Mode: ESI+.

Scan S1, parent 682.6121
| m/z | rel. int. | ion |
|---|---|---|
| 147.1155 | 2 |  |
| 161.1311 | 3 |  |
| 243.2108 | 2 |  |
| 279.2334 | 2 |  |
| 297.2407 | 7 |  |
| 369.3518 | 100 | C27H45+ |
| 664.6410 | 3 |  |
| 665.4511 | 4 |  |
| 665.5856 | 11 | C45H77O3+ loss of NH3 |
| 682.6147 | 23 | C45H80NO3+ (precursor) |
What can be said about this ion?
Lipid CE 18:2;O (C45H76O3, [M+NH4]+); chains and positions are not fixed. Confidence 0.98. Retention 9.7 min.

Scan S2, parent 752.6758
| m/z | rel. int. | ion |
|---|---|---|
| 453.3917 | 14 | C28H53O4+ |
| 479.4074 | 19 | C30H55O4+ |
| 481.4232 | 18 | C30H57O4+ |
| 493.4212 | 15 |  |
| 507.4366 | 15 |  |
| 509.4550 | 9 | C32H61O4+ |
| 535.4707 | 10 | C34H63O4+ |
| 563.5047 | 7 | C36H67O4+ loss of C10H23NO2 |
| 577.5187 | 8 | C37H69O4+ loss of C9H21NO2 |
| 752.6721 | 100 | C46H90NO6+ (precursor) |
Which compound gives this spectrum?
Lipid: TG 43:1 (C46H86O6, [M+NH4]+). Only the total of carbons and double bonds is known. Retention 9.7 min.

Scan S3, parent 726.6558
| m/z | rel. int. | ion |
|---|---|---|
| 341.3045 | 13 | C21H41O3+ |
| 369.3317 | 7 |  |
| 425.3591 | 24 |  |
| 453.3947 | 14 | C28H53O4+ |
| 481.4211 | 8 |  |
| 509.4584 | 7 | C32H61O4+ |
| 685.4385 | 22 |  |
| 691.6537 | 29 |  |
| 709.5265 | 7 |  |
| 726.6585 | 100 | C44H88NO6+ (precursor) |
Annotation?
Lipid: TG 41:0 (C44H84O6, [M+NH4]+). Retention 9.8 min.

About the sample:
Sample origin: Homo sapiens
Study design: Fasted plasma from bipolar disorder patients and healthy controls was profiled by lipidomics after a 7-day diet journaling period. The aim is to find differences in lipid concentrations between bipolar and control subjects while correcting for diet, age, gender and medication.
Sample: clinical group: bipolar disorder (type I); method: positive mode QTOF; material: fasted plasma
Project: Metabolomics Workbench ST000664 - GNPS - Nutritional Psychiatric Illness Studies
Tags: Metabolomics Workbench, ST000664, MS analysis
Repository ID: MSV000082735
